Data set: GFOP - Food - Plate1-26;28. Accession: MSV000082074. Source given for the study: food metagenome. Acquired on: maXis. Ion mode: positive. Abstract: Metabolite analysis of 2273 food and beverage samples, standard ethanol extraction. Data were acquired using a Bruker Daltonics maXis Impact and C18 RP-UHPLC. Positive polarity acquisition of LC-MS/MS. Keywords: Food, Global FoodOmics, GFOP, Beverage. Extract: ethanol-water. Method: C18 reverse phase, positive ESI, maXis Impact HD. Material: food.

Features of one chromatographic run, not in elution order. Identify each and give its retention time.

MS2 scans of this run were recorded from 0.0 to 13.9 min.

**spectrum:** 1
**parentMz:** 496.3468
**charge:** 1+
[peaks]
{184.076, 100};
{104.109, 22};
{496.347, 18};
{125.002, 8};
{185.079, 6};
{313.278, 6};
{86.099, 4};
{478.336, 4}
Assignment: The ion is C24H51NO7P+. Class: Glycerophospholipids. Eluted at 7.0 min.
Peak formulas, by exact mass: 125.002: C2H6O4P+; 184.076: C12H10NO+; 496.347: C24H51NO7P+ (precursor)

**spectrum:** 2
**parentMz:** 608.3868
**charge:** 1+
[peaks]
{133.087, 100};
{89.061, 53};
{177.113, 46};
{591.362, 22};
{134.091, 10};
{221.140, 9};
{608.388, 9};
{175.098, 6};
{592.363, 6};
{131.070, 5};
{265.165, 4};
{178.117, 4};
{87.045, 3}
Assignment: Formula C26H54O14, ion [M+NH4]+. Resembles HO-PEG13-OH (O(CCOCCOCCOCCO)CCOCCOCCOCCOCCOCCOCCOCCOCCO) but not peak for peak; possibly an isomer. Eluted at 3.9 min.
Peak formulas, by exact mass: 87.045: C4H7O2+; 89.061: C4H9O2+; 133.087: C6H13O3+; 177.113: C8H17O4+; 221.140: C10H21O5+; 265.165: C12H25O6+; 608.388: C26H58NO14+ (precursor)

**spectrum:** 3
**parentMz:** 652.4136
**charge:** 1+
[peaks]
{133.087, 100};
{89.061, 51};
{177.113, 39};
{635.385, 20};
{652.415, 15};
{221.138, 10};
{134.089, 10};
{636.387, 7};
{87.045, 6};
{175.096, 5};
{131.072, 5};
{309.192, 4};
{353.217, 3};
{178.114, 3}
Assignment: C28H58O15, [M+NH4]+: HO-PEG14-OH or an isomer (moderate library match). OCCOCCOCCOCCOCCOCCOCCOCCOCCOCCOCCOCCOCCOCCO. Eluted at 4.0 min.
Peak formulas, by exact mass: 87.045: C4H7O2+; 89.061: C4H9O2+; 131.072: C6H11O3+; 133.087: C6H13O3+; 175.096: C8H15O4+; 177.113: C8H17O4+; 221.138: C10H21O5+; 309.192: C14H29O7+; 353.217: C16H33O8+; 635.385: C28H59O15+ (loss of NH3); 652.415: C28H62NO15+ (precursor)

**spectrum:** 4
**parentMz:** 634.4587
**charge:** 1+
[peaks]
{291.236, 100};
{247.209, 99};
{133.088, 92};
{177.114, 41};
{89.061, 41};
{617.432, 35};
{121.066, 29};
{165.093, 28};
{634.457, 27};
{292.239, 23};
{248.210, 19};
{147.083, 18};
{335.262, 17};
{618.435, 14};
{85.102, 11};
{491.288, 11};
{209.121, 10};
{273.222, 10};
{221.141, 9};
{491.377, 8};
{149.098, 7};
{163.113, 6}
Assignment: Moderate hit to Nonoxynol-9, CCCCCCCCCc1ccc(OCCOCCOCCOCCOCCOCCOCCOCCOCCO)cc1; C33H60O10 as [M+NH4]+. The formula is firmer than the structure. Belongs to Benzenoids / Phenol ethers. Eluted at 7.6 min.
Peak formulas, by exact mass: 85.102: C6H13+; 89.061: C4H9O2+; 121.066: C8H9O+; 133.088: C6H13O3+; 163.113: C11H15O+; 165.093: C10H13O2+; 177.114: C8H17O4+; 221.141: C10H21O5+; 247.209: C17H27O+; 273.222: C19H29O+; 291.236: C19H31O2+; 491.288: C24H43O10+; 617.432: C33H61O10+ (loss of NH3); 634.457: C33H64NO10+ (precursor)

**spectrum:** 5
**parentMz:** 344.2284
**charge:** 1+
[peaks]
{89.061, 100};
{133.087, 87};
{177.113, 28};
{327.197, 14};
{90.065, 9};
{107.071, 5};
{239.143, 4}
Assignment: [M+NH4]+ of C14H30O8: heptaethylene glycol, OCCOCCOCCOCCOCCOCCOCCO. Class: Organooxygen compounds. Eluted at 3.1 min.
Peak formulas, by exact mass: 89.061: C4H9O2+ (*CCOCCO); 107.071: C4H11O3+ (*OCCOCCO); 133.087: C6H13O3+ (*CCOCCOCCO); 177.113: C8H17O4+ (*CCOCCOCCOCCO)
Structure candidates for C14H30O8 [M+NH4]+, most likely first: 96% heptaethylene glycol, OCCOCCOCCOCCOCCOCCOCCO; 4% not listed

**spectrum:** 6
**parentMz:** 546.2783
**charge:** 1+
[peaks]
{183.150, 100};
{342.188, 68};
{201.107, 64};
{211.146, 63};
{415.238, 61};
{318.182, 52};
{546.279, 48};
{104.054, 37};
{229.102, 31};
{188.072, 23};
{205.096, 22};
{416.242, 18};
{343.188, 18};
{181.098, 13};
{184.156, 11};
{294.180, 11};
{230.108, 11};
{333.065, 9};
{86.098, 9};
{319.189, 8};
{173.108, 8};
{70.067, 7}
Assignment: Likely formula C27H39N5O5S ([M+H]+, ion C27H40N5O5S+). Eluted at 4.4 min.
Peak formulas, by exact mass: 86.098: C5H12N+; 104.054: C4H10NS+; 173.108: C11H13N2+; 181.098: C9H13N2O2+; 183.150: C10H19N2O+; 188.072: C11H10NO2+; 201.107: C9H17N2OS+; 211.146: C11H19N2O2+; 294.180: C10H24N5O5+; 318.182: C17H24N3O3+; 333.065: C14H13N4O4S+; 343.188: C20H27N2OS+; 546.279: C27H40N5O5S+ (precursor)
Structure candidates for C27H39N5O5S [M+H]+, most likely first: 8% CSCCC(N)C(=O)N1CCCC1C(=O)NC(CC(C)C)C(=O)NC(Cc1c[nH]c2ccccc12)C(=O)O (in silico); 6% CCC(C)C(NC(=O)C1CCCN1C(=O)C(N)CCSC)C(=O)NC(Cc1c[nH]c2ccccc12)C(=O)O (in silico); 86% not listed

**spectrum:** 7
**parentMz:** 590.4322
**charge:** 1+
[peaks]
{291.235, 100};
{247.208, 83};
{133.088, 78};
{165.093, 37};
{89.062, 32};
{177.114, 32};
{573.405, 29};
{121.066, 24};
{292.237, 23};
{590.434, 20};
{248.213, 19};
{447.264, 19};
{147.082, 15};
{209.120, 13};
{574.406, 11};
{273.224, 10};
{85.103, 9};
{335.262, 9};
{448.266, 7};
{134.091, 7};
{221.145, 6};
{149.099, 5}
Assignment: The ion is C31H60NO9+. Class: Benzene and substituted derivatives. Eluted at 7.6 min.
Peak formulas, by exact mass: 85.103: C6H13+; 121.066: C8H9O+; 147.082: C10H11O+; 165.093: C10H13O2+; 209.120: C12H17O3+; 247.208: C17H27O+; 273.224: C19H29O+; 291.235: C19H31O2+; 447.264: C22H39O9+; 573.405: C31H57O9+ (loss of NH3); 590.434: C31H60NO9+ (precursor)

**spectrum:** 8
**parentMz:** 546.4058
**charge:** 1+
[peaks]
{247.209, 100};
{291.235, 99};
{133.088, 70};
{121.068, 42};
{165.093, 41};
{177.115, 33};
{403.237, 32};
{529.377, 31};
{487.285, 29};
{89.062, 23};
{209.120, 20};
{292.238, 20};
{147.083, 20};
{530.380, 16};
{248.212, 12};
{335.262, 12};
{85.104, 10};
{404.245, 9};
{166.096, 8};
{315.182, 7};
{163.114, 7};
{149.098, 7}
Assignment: The ion is C29H56NO8+. Eluted at 7.6 min.
Peak formulas, by exact mass: 149.098: C10H13O+; 165.093: C10H13O2+; 209.120: C12H17O3+; 247.209: C17H27O+; 291.235: C19H31O2+; 315.182: C16H27O6+; 403.237: C20H35O8+; 529.377: C29H53O8+ (loss of NH3)

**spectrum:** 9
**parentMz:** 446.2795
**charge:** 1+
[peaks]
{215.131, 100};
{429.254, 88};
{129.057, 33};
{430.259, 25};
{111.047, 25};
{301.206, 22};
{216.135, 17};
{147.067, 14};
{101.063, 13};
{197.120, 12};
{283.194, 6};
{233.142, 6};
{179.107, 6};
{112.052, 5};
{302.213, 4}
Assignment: The ion is C22H40NO8+. Eluted at 7.0 min.
Peak formulas, by exact mass: 179.107: C11H15O2+; 215.131: C11H19O4+; 302.213: C19H28NO2+; 429.254: C22H37O8+ (loss of NH3)

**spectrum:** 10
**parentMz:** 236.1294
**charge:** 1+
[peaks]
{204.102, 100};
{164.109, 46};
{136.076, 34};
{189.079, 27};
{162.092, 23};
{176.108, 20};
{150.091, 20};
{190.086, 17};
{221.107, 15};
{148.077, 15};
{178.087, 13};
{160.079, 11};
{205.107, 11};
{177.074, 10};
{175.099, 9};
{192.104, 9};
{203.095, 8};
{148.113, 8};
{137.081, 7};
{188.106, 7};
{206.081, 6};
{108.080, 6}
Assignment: Likely formula C13H17NO3 ([M+H]+, ion C13H18NO3+). Eluted at 4.0 min.
Peak formulas, by exact mass: 108.080: C7H10N+; 136.076: C8H10NO+; 148.077: C9H10NO+ (loss of C4H8O2); 148.113: C10H14N+ (loss of C3H4O3); 150.091: C9H12NO+ (loss of C4H6O2); 162.092: C10H12NO+ (loss of C3H6O2); 164.109: C10H14NO+ (loss of C3H4O2); 176.108: C11H14NO+ (loss of C2H4O2); 178.087: C10H12NO2+ (loss of C3H6O); 190.086: C11H12NO2+ (loss of C2H6O); 192.104: C11H14NO2+ (loss of C2H4O); 204.102: C12H14NO2+ (loss of CH4O); 206.081: C11H12NO3+ (loss of C2H6)

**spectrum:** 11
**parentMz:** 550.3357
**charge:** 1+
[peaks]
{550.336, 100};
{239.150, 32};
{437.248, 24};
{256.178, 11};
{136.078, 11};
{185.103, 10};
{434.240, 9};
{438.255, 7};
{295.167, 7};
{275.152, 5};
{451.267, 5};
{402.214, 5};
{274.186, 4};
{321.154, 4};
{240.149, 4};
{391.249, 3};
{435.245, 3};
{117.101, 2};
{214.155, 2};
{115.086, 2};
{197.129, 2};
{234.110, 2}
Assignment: Likely formula C26H43N7O6 ([M+H]+, ion C26H44N7O6+). Class: Polypeptides. Eluted at 3.2 min.
Peak formulas, by exact mass: 115.086: C5H11N2O+; 136.078: C8H10NO+; 197.129: C10H17N2O2+; 214.155: C10H20N3O2+; 240.149: C15H18N3+; 256.178: C11H22N5O2+; 274.186: C11H24N5O3+; 321.154: C10H21N6O6+; 434.240: C21H32N5O5+; 438.255: C24H32N5O3+; 451.267: C21H35N6O5+ (loss of C5H9NO); 550.336: C26H44N7O6+ (precursor)
Structure candidates for C26H43N7O6 [M+H]+, most likely first: 25% CC(C)CC(NC(=O)C(Cc1ccc(O)cc1)NC(=O)C(CCCN=C(N)N)NC(=O)C(N)C(C)C)C(=O)O; 9% CCC(C)C(NC(=O)C(Cc1ccc(O)cc1)NC(=O)C(CCCNC(=N)N)NC(=O)C(N)C(C)C)C(=O)O (in silico); 66% not listed

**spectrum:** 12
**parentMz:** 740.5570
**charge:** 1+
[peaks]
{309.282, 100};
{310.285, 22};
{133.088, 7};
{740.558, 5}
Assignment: Likely formula C38H74O12 ([M+NH4]+, ion C38H78NO12+). Class: Fatty Acyls. Eluted at 9.0 min.
Peak formulas, by exact mass: 133.088: C6H13O3+; 309.282: C20H37O2+; 740.558: C38H78NO12+ (precursor)
Structure candidates for C38H74O12 [M+NH4]+, most likely first: 22% CCCCCCCCC=CCCCCCCCC(=O)OCCOCCOCCOCCOCCOCCOCCOCCOCCOCCO (in silico); 78% not listed

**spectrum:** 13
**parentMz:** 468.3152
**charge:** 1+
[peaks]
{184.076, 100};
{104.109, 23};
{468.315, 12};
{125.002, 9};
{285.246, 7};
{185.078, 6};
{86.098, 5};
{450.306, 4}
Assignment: The ion is C22H47NO7P+. Class: Glycerophospholipids. Eluted at 6.4 min.
Peak formulas, by exact mass: 184.076: C12H10NO+; 468.315: C22H47NO7P+ (precursor)

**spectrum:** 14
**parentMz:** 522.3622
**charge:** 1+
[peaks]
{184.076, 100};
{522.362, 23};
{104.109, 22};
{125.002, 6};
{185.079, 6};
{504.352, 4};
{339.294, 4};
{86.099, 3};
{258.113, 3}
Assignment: The ion is C26H53NO7P+. Class: Glycerophospholipids. Eluted at 7.2 min.
Peak formulas, by exact mass: 104.109: C5H14NO+; 125.002: C2H6O4P+; 504.352: C26H51NO6P+ (loss of H2O); 522.362: C26H53NO7P+ (precursor)

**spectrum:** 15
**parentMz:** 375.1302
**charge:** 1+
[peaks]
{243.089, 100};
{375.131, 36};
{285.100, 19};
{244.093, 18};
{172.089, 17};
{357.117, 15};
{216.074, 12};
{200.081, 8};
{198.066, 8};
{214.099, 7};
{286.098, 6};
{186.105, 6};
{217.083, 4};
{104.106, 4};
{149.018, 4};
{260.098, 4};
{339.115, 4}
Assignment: Likely formula C17H18N4O6 ([M+H]+, ion C17H19N4O6+). Class: Pteridines and derivatives. Eluted at 3.4 min.
Peak formulas, by exact mass: 172.089: C10H10N3+; 198.066: C11H8N3O+; 200.081: C11H10N3O+; 214.099: C12H12N3O+; 217.083: C8H13N2O5+; 243.089: C12H11N4O2+; 285.100: C14H13N4O3+ (loss of C3H6O3); 375.131: C17H19N4O6+ (precursor)
Structure candidates for C17H18N4O6 [M+H]+, most likely first: 27% Cc1cc2nc3c(=O)[nH]c(=O)nc-3n(CC(O)C(O)C(=O)CO)c2cc1C; 6% Cc1cc2nc3c(=O)[nH]c(=O)nc-3n(CC3OC(O)C(O)C3O)c2cc1C; 67% not listed

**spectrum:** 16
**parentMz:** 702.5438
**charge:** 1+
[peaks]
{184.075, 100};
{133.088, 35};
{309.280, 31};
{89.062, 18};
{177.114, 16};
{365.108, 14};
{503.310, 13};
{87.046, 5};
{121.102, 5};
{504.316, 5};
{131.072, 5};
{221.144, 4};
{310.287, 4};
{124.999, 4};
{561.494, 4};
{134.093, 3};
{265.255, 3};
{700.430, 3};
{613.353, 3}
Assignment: Formula only (level 4): ion C39H77NO7P+; adduct uncertain. Eluted at 8.1 min.
Peak formulas, by exact mass: 121.102: C9H13+; 309.280: C20H37O2+

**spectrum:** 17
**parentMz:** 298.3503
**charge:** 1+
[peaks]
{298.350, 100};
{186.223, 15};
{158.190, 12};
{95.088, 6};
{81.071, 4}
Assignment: The ion is C20H44N+. Class: Organonitrogen compounds. Eluted at 7.3 min.
Peak formulas, by exact mass: 158.190: C10H24N+; 186.223: C12H28N+; 298.350: C20H44N+ (precursor)

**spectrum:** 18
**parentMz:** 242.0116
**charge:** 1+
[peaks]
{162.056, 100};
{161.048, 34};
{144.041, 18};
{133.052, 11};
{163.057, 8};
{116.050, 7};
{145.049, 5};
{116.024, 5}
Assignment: Likely formula C9H7NO5S ([M+H]+, ion C9H8NO5S+). Eluted at 1.8 min.
Peak formulas, by exact mass: 116.050: C8H6N+; 162.056: C9H8NO2+ (loss of SO3)
Structure candidates for C9H7NO5S [M+H]+, most likely first: 24% (2-oxo-1H-quinolin-8-yl) hydrogen sulfate, O=c1ccc2cccc(OS(=O)(=O)O)c2[nH]1; 10% (8-hydroxyquinolin-5-yl) hydrogen sulfate, O=S(=O)(O)Oc1ccc(O)c2ncccc12; 3% 2,8-Quinolinediol 2-sulfate, O=S(=O)(O)Oc1ccc2cccc(O)c2n1; 63% not listed

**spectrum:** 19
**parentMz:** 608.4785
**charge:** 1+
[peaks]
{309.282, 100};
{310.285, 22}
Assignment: Likely formula C32H62O9 ([M+NH4]+, ion C32H66NO9+). Class: Fatty Acyls. Eluted at 9.0 min.
Peak formulas, by exact mass: 309.282: C20H37O2+
Structure candidates for C32H62O9 [M+NH4]+, most likely first: 17% CCCCCCCCC=CCCCCCCCC(=O)OCCOCCOCCOCCOCCOCCOCCO (in silico); 83% not listed

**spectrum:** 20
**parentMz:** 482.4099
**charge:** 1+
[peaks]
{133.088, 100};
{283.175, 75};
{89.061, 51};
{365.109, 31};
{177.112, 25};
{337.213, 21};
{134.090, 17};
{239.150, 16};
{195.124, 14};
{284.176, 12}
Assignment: Likely formula C25H52O7 ([M+NH4]+, ion C25H56NO7+). Class: Organooxygen compounds. Eluted at 8.2 min.
Peak formulas, by exact mass: 195.124: C8H19O5+; 239.150: C10H23O6+; 283.175: C12H27O7+
Structure candidates for C25H52O7 [M+NH4]+, most likely first: 50% CCCCCCCCCCCCCOCCOCCOCCOCCOCCOCCO; 50% not listed

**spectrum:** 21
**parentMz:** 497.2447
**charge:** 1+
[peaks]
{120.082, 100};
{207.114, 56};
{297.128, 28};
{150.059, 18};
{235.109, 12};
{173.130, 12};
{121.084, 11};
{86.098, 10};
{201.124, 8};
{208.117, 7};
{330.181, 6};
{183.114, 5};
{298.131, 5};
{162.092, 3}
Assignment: Likely formula C23H36N4O6S ([M+H]+, ion C23H37N4O6S+). Class: Polypeptides. Eluted at 4.1 min.
Peak formulas, by exact mass: 86.098: C5H12N+; 120.082: C8H10N+; 150.059: C5H12NO2S+; 173.130: C8H17N2O2+; 183.114: C9H15N2O2+; 201.124: C9H17N2O3+; 207.114: C11H15N2O2+; 235.109: C12H15N2O3+; 297.128: C14H21N2O3S+; 330.181: C18H24N3O3+
Structure candidates for C23H36N4O6S [M+H]+, most likely first: 17% CSCCC(NC(=O)C(Cc1ccccc1)NC(=O)C(CO)NC(=O)C(N)CC(C)C)C(=O)O (in silico); 6% CCC(C)C(N)C(=O)NC(CO)C(=O)NC(Cc1ccccc1)C(=O)NC(CCSC)C(=O)O (in silico); 77% not listed

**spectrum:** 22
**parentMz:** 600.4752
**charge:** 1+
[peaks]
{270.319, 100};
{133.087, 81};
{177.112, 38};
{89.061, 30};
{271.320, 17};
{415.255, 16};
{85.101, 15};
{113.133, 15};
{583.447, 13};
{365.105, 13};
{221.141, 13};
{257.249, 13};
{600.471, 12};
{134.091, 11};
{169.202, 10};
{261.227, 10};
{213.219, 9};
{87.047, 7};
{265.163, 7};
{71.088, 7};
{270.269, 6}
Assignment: The ion is C30H66NO10+. Class: Organooxygen compounds. Eluted at 7.8 min.
Peak formulas, by exact mass: 85.101: C6H13+; 89.061: C4H9O2+; 113.133: C8H17+; 133.087: C6H13O3+; 177.112: C8H17O4+; 221.141: C10H21O5+; 257.249: C16H33O2+; 270.319: C18H40N+; 415.255: C18H39O10+; 583.447: C30H63O10+ (loss of NH3); 600.471: C30H66NO10+ (precursor)
